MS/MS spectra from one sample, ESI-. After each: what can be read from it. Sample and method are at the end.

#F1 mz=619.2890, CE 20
619.288 (100, precursor), 303.233 (25, C20H31O2-), 152.996 (16, C3H6O5P-), 241.012 (14, C6H10O8P-), 315.049 (12, C9H16O10P-), 439.226 (9, C23H36O6P- (loss of C6H12O6)), 112.986 (3), 482.283 (3), 278.915 (2), 304.236 (2), 414.888 (1), 346.902 (1), 483.290 (1), 174.956 (1), 113.025 (1), 440.228 (1), 61.989 (1), 551.243 (1)
Call: Fragments are those of a lysophosphatidylinositol. Mass fits LPI 20:4, C29H49O12P, as [M-H]-.

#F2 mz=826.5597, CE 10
826.559 (100, precursor), 766.538 (59, C43H77NO8P- (loss of C2H4O2)), 767.542 (17), 279.233 (3, C18H31O2-)
Call: Ion formula C45H81NO10P-; adduct and structure open.

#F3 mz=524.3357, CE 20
524.335 (100, precursor), 299.259 (55, C18H35O3-), 300.262 (9), 224.068 (4, C7H15NO5P-), 327.232 (2), 242.079 (1)
Call: C25H51NO8P-; most likely C25H52NO8P as [M-H]-. No structure assigned.

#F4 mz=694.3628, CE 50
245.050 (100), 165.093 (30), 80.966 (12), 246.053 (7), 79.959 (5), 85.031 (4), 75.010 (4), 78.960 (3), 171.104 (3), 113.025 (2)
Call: Not annotated.

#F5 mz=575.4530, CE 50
287.223 (100, C16H31O4-), 269.212 (16, C16H29O3-), 288.226 (12), 285.207 (6, C16H29O4-), 113.097 (3), 143.107 (3), 78.959 (3), 152.995 (2), 251.201 (2)
Call: Ion formula C32H63O8-; adduct and structure open. Likely class: Fatty Acyls.

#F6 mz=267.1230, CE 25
223.133 (100, C13H19O3- (loss of CO2)), 179.144 (63, C12H19O- (loss of C2O4)), 224.137 (12), 180.147 (7), 267.122 (4, precursor)
Call: C14H19O5-; most likely C14H20O5 as [M-H]-. No structure assigned.
Structure candidates for C14H20O5 [M-H]-, most likely first: CCCCCc1oc(CCC(=O)O)c(C(=O)O)c1C (0.45) | 2-(2-carboxyethyl)-4,5-dipropylfuran-3-carboxylic acid, CCCc1oc(CCC(=O)O)c(C(=O)O)c1CCC (0.04) | not listed (0.51)

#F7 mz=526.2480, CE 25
526.247 (100, precursor), 96.960 (10, HO4S-), 446.291 (3, C26H40NO5- (loss of SO3)), 329.249 (2, C22H33O2- (loss of C4H7NO6S)), 113.024 (1, C5H5O3-), 193.035 (1, C6H9O7-), 300.262 (1), 447.294 (1)
Call: C26H40NO8S-; most likely C26H41NO8S as [M-H]-. No structure assigned. Likely class: Steroids and steroid derivatives.
Structure candidates for C26H41NO8S [M-H]-, most likely first: CC(CCC(=O)NCC(=O)O)C1CCC2C3C(O)C=C4CC(OS(=O)(=O)O)CCC4(C)C3CCC12C (0.42) | not listed (0.58)

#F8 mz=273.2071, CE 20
273.207 (100, precursor), 227.201 (6, C14H27O2- (loss of CH2O2)), 255.196 (4, C15H27O3- (loss of H2O)), 155.144 (3, C10H19O- (loss of C5H10O3)), 271.191 (2), 101.061 (1, C5H9O2- (loss of C10H20O2)), 185.154 (1, C11H21O2- (loss of C4H8O2)), 228.205 (1), 199.170 (1, C12H23O2- (loss of C3H6O2)), 71.050 (1, C4H7O-)
Call: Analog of 16-hydroxypalmitic acid (O=C(O)CCCCCCCCCCCCCCCO); mass difference +1.9793, +O -CH2. Formula C15H30O4, [M-H]-. The link is tentative.

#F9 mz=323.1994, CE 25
287.223 (100, C16H31O4- (loss of HCl)), 288.226 (14), 279.197 (3), 78.959 (3)
Call: C16H32ClO4-; most likely C16H32O4 as [M+Cl]-. No structure assigned.
Structure candidates for C16H32O4 [M+Cl]-, most likely first: 8,16-dihydroxyhexadecanoic acid, O=C(O)CCCCCCC(O)CCCCCCCCO (0.16) | 7,16-dihydroxyhexadecanoic acid, O=C(O)CCCCCC(O)CCCCCCCCCO (0.15) | 10,16-dihydroxyhexadecanoic acid, O=C(O)CCCCCCCCC(O)CCCCCCO (0.13) | not listed (0.56)

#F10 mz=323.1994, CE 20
287.223 (100, C16H31O4- (loss of HCl)), 288.226 (13), 279.196 (3)
Call: C16H32ClO4-; most likely C16H32O4 as [M+Cl]-. No structure assigned.
Structure candidates for C16H32O4 [M+Cl]-, most likely first: 8,16-dihydroxyhexadecanoic acid, O=C(O)CCCCCCC(O)CCCCCCCCO (0.16) | 7,16-dihydroxyhexadecanoic acid, O=C(O)CCCCCC(O)CCCCCCCCCO (0.15) | 10,16-dihydroxyhexadecanoic acid, O=C(O)CCCCCCCCC(O)CCCCCCO (0.13) | not listed (0.56)

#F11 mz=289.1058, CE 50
191.105 (100, C10H16NaO2- (loss of C4H2O3)), 150.105 (58, C10H14O-•), 151.113 (15, C10H15O- (loss of C4H3NaO4)), 192.109 (8), 245.116 (5, C13H18NaO3- (loss of CO2)), 177.128 (5, C12H17O- (loss of C2HNaO4))
Call: C14H18NaO5-; most likely C14H20O5 as [M+Na-2H]-. No structure assigned. This ion alone may not settle the call.

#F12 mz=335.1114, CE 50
191.105 (100, C10H16NaO2- (loss of C5H4O5)), 245.116 (41, C13H18NaO3- (loss of C2H2O4)), 151.113 (14, C10H15O- (loss of C5H5NaO6)), 179.144 (12, C12H19O- (loss of C3HNaO6)), 150.105 (11, C10H14O-•), 192.109 (9), 246.119 (5), 223.134 (5, C13H19O3- (loss of C2HNaO4)), 177.128 (4), 78.959 (2), 263.114 (2)
Call: Ion formula C15H20NaO7-; adduct and structure open. This ion alone may not settle the call.

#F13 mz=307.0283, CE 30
227.071 (100, C14H11O3- (loss of SO3)), 228.075 (12), 212.048 (3), 211.040 (2), 199.171 (2)
Call: C14H11O6S-; most likely C14H12O6S as [M-H]-. No structure assigned.

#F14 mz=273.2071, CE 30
273.207 (100, precursor), 155.144 (46, C10H19O- (loss of C5H10O3)), 227.201 (38, C14H27O2- (loss of CH2O2)), 101.061 (18, C5H9O2- (loss of C10H20O2)), 71.050 (17, C4H7O-), 271.191 (15), 185.155 (11, C11H21O2- (loss of C4H8O2)), 199.170 (8, C12H23O2- (loss of C3H6O2)), 255.196 (8, C15H27O3- (loss of H2O)), 197.191 (6, C13H25O- (loss of C2H4O3)), 209.191 (6, C14H25O- (loss of CH2O2 + H2O)), 228.205 (5), 71.014 (4, C3H3O2-), 87.045 (4, C4H7O2- (loss of C11H22O2)), 156.147 (4), 99.045 (4, C5H7O2- (loss of C10H22O2)), 126.905 (3), 211.206 (3, C14H27O- (loss of CH2O3))
Call: Ion formula C15H29O4-; adduct and structure open. Likely class: Fatty Acyls.

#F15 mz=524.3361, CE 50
299.259 (100, C18H35O3-), 300.262 (17), 78.959 (13, O3P-), 224.069 (8, C7H15NO5P-), 168.043 (5, C4H11NO4P-), 281.248 (4), 152.995 (4), 253.253 (3), 297.243 (2)
Call: C25H51NO8P-; most likely C25H52NO8P as [M-H]-. No structure assigned.

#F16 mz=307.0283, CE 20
227.071 (100, C14H11O3- (loss of SO3)), 307.028 (27, precursor), 228.075 (11), 102.957 (2)
Call: C14H11O6S-; most likely C14H12O6S as [M-H]-. No structure assigned.
Structure candidates for C14H12O6S [M-H]-, most likely first: Resveratrol 3-sulfate, O=S(=O)(O)Oc1cc(O)cc(C=Cc2ccc(O)cc2)c1 (0.25) | Resveratrol 4'-sulfate, O=S(=O)(O)Oc1ccc(C=Cc2cc(O)cc(O)c2)cc1 (0.14) | not listed (0.61)

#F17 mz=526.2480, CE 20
526.247 (100, precursor), 329.249 (2, C22H33O2- (loss of C4H7NO6S)), 96.960 (2, HO4S-), 446.291 (1, C26H40NO5- (loss of SO3))
Call: C26H40NO8S-; most likely C26H41NO8S as [M-H]-. No structure assigned. Likely class: Steroids and steroid derivatives.
Structure candidates for C26H41NO8S [M-H]-, most likely first: CC(CCC(=O)NCC(=O)O)C1CCC2C3C(O)C=C4CC(OS(=O)(=O)O)CCC4(C)C3CCC12C (0.42) | not listed (0.58)

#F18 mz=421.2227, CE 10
421.224 (100, precursor), 375.217 (15, C22H31O5- (loss of CH2O2)), 111.045 (9, C6H7O2-), 243.175 (4, C17H23O- (loss of C6H10O6)), 374.244 (4), 273.170 (3, C14H25O5- (loss of C9H8O2)), 376.220 (2), 377.196 (2, C21H29O6- (loss of C2H4O)), 261.185 (2, C17H25O2- (loss of C6H8O5)), 357.205 (2, C22H29O4- (loss of CH2O2 + H2O)), 375.247 (1), 197.081 (1, C10H13O4-), 113.024 (1, C5H5O3-), 135.081 (1, C9H11O-), 101.024 (1, C4H5O3-), 179.070 (1, C10H11O3-), 376.250 (1), 224.061 (1)
Call: Ion formula C23H33O7-; adduct and structure open.

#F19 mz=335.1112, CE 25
289.105 (100, C14H18NaO5- (loss of CH2O2)), 245.116 (72, C13H18NaO3- (loss of C2H2O4)), 223.134 (30, C13H19O3- (loss of C2HNaO4)), 267.124 (22, C14H19O5- (loss of CHNaO2)), 290.109 (12), 246.119 (8), 224.137 (3), 291.108 (3), 268.127 (3), 179.144 (2)
Call: Ion formula C15H20NaO7-; adduct and structure open. This ion alone may not settle the call.

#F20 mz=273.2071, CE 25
273.207 (100, precursor), 227.201 (19, C14H27O2- (loss of CH2O2)), 155.144 (14, C10H19O- (loss of C5H10O3)), 271.191 (7), 255.196 (5, C15H27O3- (loss of H2O)), 101.061 (5, C5H9O2- (loss of C10H20O2)), 71.050 (4, C4H7O-), 185.154 (4, C11H21O2- (loss of C4H8O2)), 199.170 (3, C12H23O2- (loss of C3H6O2)), 230.155 (2), 228.205 (2), 209.191 (2, C14H25O- (loss of CH2O2 + H2O)), 126.905 (2), 197.191 (1, C13H25O- (loss of C2H4O3)), 185.097 (1), 156.147 (1), 87.045 (1), 99.045 (1)
Call: Ion formula C15H29O4-; adduct and structure open. Likely class: Fatty Acyls.

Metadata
Organism listed for the study: Homo sapiens
Data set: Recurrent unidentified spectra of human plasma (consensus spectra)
